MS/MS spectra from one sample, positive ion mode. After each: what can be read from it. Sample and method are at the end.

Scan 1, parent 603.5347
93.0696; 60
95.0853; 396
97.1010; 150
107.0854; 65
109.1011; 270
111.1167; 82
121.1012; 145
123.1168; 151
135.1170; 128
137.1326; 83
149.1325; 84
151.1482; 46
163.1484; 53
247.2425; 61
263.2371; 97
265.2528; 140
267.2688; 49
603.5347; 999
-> Likely formula C39H72O5 ([M+H-H2O]+, ion C39H71O4+). Class: Glycerolipids. (p = 0.92). It comes off at 3015 s.
Fragment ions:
  603.5347 C39H71O4+ (precursor)
  267.2688 C18H35O+
  265.2528 C18H33O+
  263.2371 C18H31O+
  247.2425 C18H31+
  163.1484 C12H19+
  151.1482 C11H19+
  149.1325 C11H17+
  137.1326 C10H17+
  135.1170 C10H15+
  123.1168 C9H15+
  121.1012 C9H13+
  111.1167 C8H15+
  109.1011 C8H13+
  107.0854 C8H11+
  97.1010 C7H13+
  95.0853 C7H11+
  93.0696 C7H9+

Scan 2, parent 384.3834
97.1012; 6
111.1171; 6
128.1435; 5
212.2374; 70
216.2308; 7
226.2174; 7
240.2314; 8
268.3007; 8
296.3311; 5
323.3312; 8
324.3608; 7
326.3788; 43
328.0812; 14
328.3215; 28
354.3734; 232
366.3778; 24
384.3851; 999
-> Composition C24H50NO2+; not identified further. (p = 0.99). It comes off at 3028 s.
Fragment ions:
  384.3851 C24H50NO2+ (precursor)
  354.3734 C23H48NO+ loss of CH2O
  328.3215 C20H42NO2+ loss of C4H8
  326.3788 C22H48N+ loss of C2H2O2
  212.2374 C14H30N+ loss of C10H20O2

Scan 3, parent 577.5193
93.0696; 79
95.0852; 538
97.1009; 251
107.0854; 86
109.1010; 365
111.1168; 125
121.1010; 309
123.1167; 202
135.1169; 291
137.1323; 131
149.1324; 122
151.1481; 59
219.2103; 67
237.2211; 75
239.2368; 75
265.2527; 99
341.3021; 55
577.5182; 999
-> Composition C37H69O4+; not identified further. (p = 1.00). It comes off at 3087 s.
Fragment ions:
  577.5182 C37H69O4+ (precursor)
  265.2527 C18H33O+
  239.2368 C16H31O+
  237.2211 C16H29O+
  219.2103 C16H27+
  151.1481 C11H19+
  149.1324 C11H17+
  137.1323 C10H17+
  135.1169 C10H15+
  123.1167 C9H15+
  121.1010 C9H13+
  111.1168 C8H15+
  109.1010 C8H13+
  107.0854 C8H11+
  97.1009 C7H13+
  95.0852 C7H11+
  93.0696 C7H9+

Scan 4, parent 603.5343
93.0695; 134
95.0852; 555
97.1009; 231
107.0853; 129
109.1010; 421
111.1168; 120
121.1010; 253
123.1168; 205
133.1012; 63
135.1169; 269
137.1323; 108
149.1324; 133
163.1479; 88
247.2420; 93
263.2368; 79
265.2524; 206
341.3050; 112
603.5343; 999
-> Likely formula C39H72O5 ([M+H-H2O]+, ion C39H71O4+). Class: Glycerolipids. (p = 0.90). It comes off at 3093 s.
Fragment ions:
  603.5343 C39H71O4+ (precursor)
  341.3050 C21H41O3+
  265.2524 C18H33O+
  263.2368 C18H31O+
  247.2420 C18H31+
  163.1479 C12H19+
  149.1324 C11H17+
  137.1323 C10H17+
  135.1169 C10H15+
  133.1012 C10H13+
  123.1168 C9H15+
  121.1010 C9H13+
  111.1168 C8H15+
  109.1010 C8H13+
  107.0853 C8H11+
  97.1009 C7H13+
  95.0852 C7H11+
  93.0695 C7H9+

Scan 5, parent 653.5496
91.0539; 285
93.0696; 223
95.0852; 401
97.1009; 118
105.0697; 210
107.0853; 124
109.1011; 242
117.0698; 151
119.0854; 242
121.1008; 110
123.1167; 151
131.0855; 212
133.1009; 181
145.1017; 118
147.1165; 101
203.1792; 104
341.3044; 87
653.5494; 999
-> Composition C43H73O4+; not identified further. Class: Glycerolipids. (p = 0.98). It comes off at 3104 s.
Fragment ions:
  653.5494 C43H73O4+ (precursor)
  341.3044 C21H41O3+
  203.1792 C15H23+
  147.1165 C11H15+
  145.1017 C11H13+
  133.1009 C10H13+
  131.0855 C10H11+
  123.1167 C9H15+
  121.1008 C9H13+
  119.0854 C9H11+
  117.0698 C9H9+
  109.1011 C8H13+
  107.0853 C8H11+
  105.0697 C8H9+
  97.1009 C7H13+
  95.0852 C7H11+
  93.0696 C7H9+
  91.0539 C7H7+

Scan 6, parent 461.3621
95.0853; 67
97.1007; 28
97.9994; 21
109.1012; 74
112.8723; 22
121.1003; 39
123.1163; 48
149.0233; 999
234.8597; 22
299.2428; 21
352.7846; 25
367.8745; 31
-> Likely formula C29H48O4 ([M+H]+, ion C29H49O4+). Class: Benzene and substituted derivatives. (p = 0.90). It comes off at 3111 s.
Fragment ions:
  149.0233 C8H5O3+
  123.1163 C9H15+
  109.1012 C8H13+
  95.0853 C7H11+
Possible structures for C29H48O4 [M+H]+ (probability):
  1-O-decyl 2-O-undecyl benzene-1,2-dicarboxylate, CCCCCCCCCCCOC(=O)c1ccccc1C(=O)OCCCCCCCCCC 0.19
  2-henicosoxycarbonylbenzoic acid, CCCCCCCCCCCCCCCCCCCCCOC(=O)c1ccccc1C(=O)O 0.07
  1-O-decyl 2-O-(9-methyldecyl) benzene-1,2-dicarboxylate, CCCCCCCCCCOC(=O)c1ccccc1C(=O)OCCCCCCCCC(C)C 0.03
  not listed 0.71

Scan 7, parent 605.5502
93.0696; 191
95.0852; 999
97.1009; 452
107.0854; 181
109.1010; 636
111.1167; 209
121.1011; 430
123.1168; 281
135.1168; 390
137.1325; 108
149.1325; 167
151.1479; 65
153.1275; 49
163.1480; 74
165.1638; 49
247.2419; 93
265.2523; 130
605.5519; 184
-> Likely formula C39H74O5 ([M+H-H2O]+, ion C39H73O4+). Class: Glycerolipids. (p = 0.95). It comes off at 3131 s.
Fragment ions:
  605.5519 C39H73O4+ (precursor)
  265.2523 C18H33O+
  247.2419 C18H31+
  165.1638 C12H21+
  163.1480 C12H19+
  153.1275 C10H17O+
  151.1479 C11H19+
  149.1325 C11H17+
  137.1325 C10H17+
  135.1168 C10H15+
  123.1168 C9H15+
  121.1011 C9H13+
  111.1167 C8H15+
  109.1010 C8H13+
  107.0854 C8H11+
  97.1009 C7H13+
  95.0852 C7H11+
  93.0696 C7H9+

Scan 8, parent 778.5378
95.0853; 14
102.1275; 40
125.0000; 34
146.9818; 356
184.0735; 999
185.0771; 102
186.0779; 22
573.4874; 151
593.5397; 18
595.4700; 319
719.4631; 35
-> Composition C42H78NNaO8P+; not identified further. Class: Glycerophospholipids. (p = 0.97). It comes off at 3153 s.
Fragment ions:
  146.9818 C2H5NaO4P+

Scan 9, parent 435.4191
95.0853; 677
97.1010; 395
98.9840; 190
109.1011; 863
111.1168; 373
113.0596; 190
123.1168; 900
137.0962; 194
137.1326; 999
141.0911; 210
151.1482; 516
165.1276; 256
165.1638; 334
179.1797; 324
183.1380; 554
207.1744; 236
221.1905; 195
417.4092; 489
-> Composition C29H55O2+; not identified further. (p = 0.93). It comes off at 3176 s.
Fragment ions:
  417.4092 C29H53O+ loss of H2O
  221.1905 C15H25O+
  207.1744 C14H23O+
  183.1380 C11H19O2+
  179.1797 C13H23+
  165.1638 C12H21+
  165.1276 C11H17O+
  151.1482 C11H19+
  141.0911 C8H13O2+
  137.1326 C10H17+
  137.0962 C9H13O+
  123.1168 C9H15+
  113.0596 C6H9O2+
  111.1168 C8H15+
  109.1011 C8H13+
  97.1010 C7H13+
  95.0853 C7H11+

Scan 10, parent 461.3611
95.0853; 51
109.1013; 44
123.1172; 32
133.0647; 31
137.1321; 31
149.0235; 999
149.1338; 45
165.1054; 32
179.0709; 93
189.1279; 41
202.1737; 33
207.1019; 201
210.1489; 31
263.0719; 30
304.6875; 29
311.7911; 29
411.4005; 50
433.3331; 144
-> Composition C29H49O4+; not identified further. Class: Benzene and substituted derivatives. (p = 0.96). It comes off at 3179 s.
Fragment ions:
  207.1019 C12H15O3+
  189.1279 C13H17O+
  179.0709 C10H11O3+
  149.0235 C8H5O3+
  109.1013 C8H13+
  95.0853 C7H11+

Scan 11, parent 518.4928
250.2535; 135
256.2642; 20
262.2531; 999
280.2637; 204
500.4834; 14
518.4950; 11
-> Composition C34H64NO2+; not identified further. Class: Sphingolipids. (p = 1.00). It comes off at 3210 s.
Fragment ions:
  518.4950 C34H64NO2+ (precursor)
  280.2637 C18H34NO+
  262.2531 C18H32N+
  250.2535 C17H32N+

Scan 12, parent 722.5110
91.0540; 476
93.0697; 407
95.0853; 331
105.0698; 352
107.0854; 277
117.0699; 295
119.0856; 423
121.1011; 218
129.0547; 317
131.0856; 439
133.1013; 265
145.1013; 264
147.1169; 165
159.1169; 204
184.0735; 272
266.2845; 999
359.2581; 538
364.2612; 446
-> [M+H]+ of PE O-36:6, C41H72NO7P; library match, given at the level the spectrum supports. It comes off at 3244 s.
Fragment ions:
  364.2612 C18H39NO4P+
  359.2581 C23H35O3+
  266.2845 C18H36N+
  184.0735 C5H15NO4P+
  159.1169 C12H15+
  147.1169 C11H15+
  145.1013 C11H13+
  133.1013 C10H13+
  131.0856 C10H11+
  129.0547 C6H9O3+
  121.1011 C9H13+
  119.0856 C9H11+
  117.0699 C9H9+
  107.0854 C8H11+
  105.0698 C8H9+
  95.0853 C7H11+
  93.0697 C7H9+
  91.0540 C7H7+

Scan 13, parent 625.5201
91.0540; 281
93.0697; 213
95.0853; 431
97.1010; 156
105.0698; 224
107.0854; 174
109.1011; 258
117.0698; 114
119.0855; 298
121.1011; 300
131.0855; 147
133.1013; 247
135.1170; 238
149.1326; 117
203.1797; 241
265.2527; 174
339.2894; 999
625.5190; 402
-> Likely formula C41H70O5 ([M+H-H2O]+, ion C41H69O4+). Class: Glycerolipids. (p = 0.98). It comes off at 3289 s.
Fragment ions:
  625.5190 C41H69O4+ (precursor)
  339.2894 C21H39O3+
  265.2527 C18H33O+
  203.1797 C15H23+
  149.1326 C11H17+
  135.1170 C10H15+
  133.1013 C10H13+
  131.0855 C10H11+
  121.1011 C9H13+
  119.0855 C9H11+
  117.0698 C9H9+
  109.1011 C8H13+
  107.0854 C8H11+
  105.0698 C8H9+
  97.1010 C7H13+
  95.0853 C7H11+
  93.0697 C7H9+
  91.0540 C7H7+

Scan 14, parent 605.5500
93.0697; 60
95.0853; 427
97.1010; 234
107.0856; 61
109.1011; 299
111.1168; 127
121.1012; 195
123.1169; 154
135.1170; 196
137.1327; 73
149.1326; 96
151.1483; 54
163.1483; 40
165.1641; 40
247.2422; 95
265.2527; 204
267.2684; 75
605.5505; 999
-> Likely formula C39H74O5 ([M+H-H2O]+, ion C39H73O4+). Class: Glycerolipids. (p = 0.95). It comes off at 3334 s.
Fragment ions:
  605.5505 C39H73O4+ (precursor)
  267.2684 C18H35O+
  265.2527 C18H33O+
  247.2422 C18H31+
  165.1641 C12H21+
  163.1483 C12H19+
  151.1483 C11H19+
  149.1326 C11H17+
  137.1327 C10H17+
  135.1170 C10H15+
  123.1169 C9H15+
  121.1012 C9H13+
  111.1168 C8H15+
  109.1011 C8H13+
  107.0856 C8H11+
  97.1010 C7H13+
  95.0853 C7H11+
  93.0697 C7H9+

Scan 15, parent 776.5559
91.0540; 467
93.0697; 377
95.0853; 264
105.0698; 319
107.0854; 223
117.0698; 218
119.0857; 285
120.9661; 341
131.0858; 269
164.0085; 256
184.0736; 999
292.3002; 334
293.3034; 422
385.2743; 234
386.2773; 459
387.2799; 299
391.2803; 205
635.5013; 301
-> Precursor ion composition C45H79NO7P+; no structure assigned. It comes off at 3364 s.
Fragment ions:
  385.2743 C25H37O3+
  292.3002 C20H38N+
  184.0736 C5H15NO4P+
  131.0858 C10H11+
  119.0857 C9H11+
  117.0698 C9H9+
  107.0854 C8H11+
  105.0698 C8H9+
  95.0853 C7H11+
  93.0697 C7H9+
  91.0540 C7H7+

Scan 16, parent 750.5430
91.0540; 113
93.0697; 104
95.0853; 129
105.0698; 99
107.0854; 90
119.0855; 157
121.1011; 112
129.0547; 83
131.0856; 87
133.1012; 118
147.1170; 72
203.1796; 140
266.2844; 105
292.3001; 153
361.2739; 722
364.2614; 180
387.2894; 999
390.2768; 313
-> Composition C43H77NO7P+; not identified further. (p = 1.00). It comes off at 3392 s.
Fragment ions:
  390.2768 C20H41NO4P+
  387.2894 C25H39O3+
  364.2614 C18H39NO4P+
  361.2739 C23H37O3+
  292.3001 C20H38N+
  266.2844 C18H36N+
  203.1796 C15H23+
  147.1170 C11H15+
  133.1012 C10H13+
  131.0856 C10H11+
  129.0547 C6H9O3+
  121.1011 C9H13+
  119.0855 C9H11+
  107.0854 C8H11+
  105.0698 C8H9+
  95.0853 C7H11+
  93.0697 C7H9+
  91.0540 C7H7+

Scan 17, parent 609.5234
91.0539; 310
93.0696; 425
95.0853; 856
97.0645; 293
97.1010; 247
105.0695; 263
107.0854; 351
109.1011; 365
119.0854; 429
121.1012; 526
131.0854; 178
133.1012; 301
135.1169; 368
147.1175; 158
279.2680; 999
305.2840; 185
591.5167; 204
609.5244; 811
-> Tentative composition C41H69O3+. Another ion of the same compound would help confirm this. (p = 0.61). It comes off at 3401 s.
Fragment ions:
  609.5244 C41H69O3+ (precursor)
  305.2840 C21H37O+
  279.2680 C19H35O+
  147.1175 C11H15+
  135.1169 C10H15+
  133.1012 C10H13+
  131.0854 C10H11+
  121.1012 C9H13+
  119.0854 C9H11+
  109.1011 C8H13+
  107.0854 C8H11+
  105.0695 C8H9+
  97.1010 C7H13+
  97.0645 C6H9O+
  95.0853 C7H11+
  93.0696 C7H9+
  91.0539 C7H7+

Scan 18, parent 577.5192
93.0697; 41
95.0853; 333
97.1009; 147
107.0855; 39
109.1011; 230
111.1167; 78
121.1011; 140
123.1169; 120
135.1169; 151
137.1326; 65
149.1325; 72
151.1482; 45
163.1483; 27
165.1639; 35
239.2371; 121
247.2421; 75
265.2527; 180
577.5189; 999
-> Composition C37H69O4+; not identified further. (p = 1.00). It comes off at 3413 s.
Fragment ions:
  577.5189 C37H69O4+ (precursor)
  265.2527 C18H33O+
  247.2421 C18H31+
  239.2371 C16H31O+
  165.1639 C12H21+
  163.1483 C12H19+
  151.1482 C11H19+
  149.1325 C11H17+
  137.1326 C10H17+
  135.1169 C10H15+
  123.1169 C9H15+
  121.1011 C9H13+
  111.1167 C8H15+
  109.1011 C8H13+
  107.0855 C8H11+
  97.1009 C7H13+
  95.0853 C7H11+
  93.0697 C7H9+

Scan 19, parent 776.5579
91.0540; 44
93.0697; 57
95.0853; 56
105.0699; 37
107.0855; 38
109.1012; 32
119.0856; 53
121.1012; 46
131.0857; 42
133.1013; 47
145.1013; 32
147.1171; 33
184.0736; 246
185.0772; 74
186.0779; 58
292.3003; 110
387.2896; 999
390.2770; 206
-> Composition C45H79NO7P+; not identified further. Class: Glycerophospholipids. (p = 1.00). It comes off at 3422 s.
Fragment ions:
  390.2770 C20H41NO4P+
  387.2896 C25H39O3+
  292.3003 C20H38N+
  184.0736 C5H15NO4P+
  133.1013 C10H13+
  131.0857 C10H11+
  121.1012 C9H13+
  119.0856 C9H11+
  95.0853 C7H11+
  93.0697 C7H9+
  91.0540 C7H7+

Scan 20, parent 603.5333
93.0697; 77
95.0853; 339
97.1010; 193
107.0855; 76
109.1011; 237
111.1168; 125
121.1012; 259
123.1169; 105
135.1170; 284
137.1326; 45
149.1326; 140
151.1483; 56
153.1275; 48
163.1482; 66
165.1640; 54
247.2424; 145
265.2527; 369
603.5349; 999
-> Likely formula C39H72O5 ([M+H-H2O]+, ion C39H71O4+). Class: Glycerolipids. (p = 0.96). It comes off at 3436 s.
Fragment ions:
  603.5349 C39H71O4+ (precursor)
  265.2527 C18H33O+
  247.2424 C18H31+
  165.1640 C12H21+
  163.1482 C12H19+
  153.1275 C10H17O+
  151.1483 C11H19+
  149.1326 C11H17+
  137.1326 C10H17+
  135.1170 C10H15+
  123.1169 C9H15+
  121.1012 C9H13+
  111.1168 C8H15+
  109.1011 C8H13+
  107.0855 C8H11+
  97.1010 C7H13+
  95.0853 C7H11+
  93.0697 C7H9+

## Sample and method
Sample origin: Homo sapiens
Mass spectrometer: LTQ Orbitrap Velos
Preparation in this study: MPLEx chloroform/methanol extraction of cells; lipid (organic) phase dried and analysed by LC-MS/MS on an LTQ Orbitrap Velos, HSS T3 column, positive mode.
Run details: method: lipidomics LC-MS/MS, positive mode, HSS T3, LTQ Orbitrap Velos; treatment: icMERS-CoV infection; time: 12 h; material: primary lung fibroblasts
Project: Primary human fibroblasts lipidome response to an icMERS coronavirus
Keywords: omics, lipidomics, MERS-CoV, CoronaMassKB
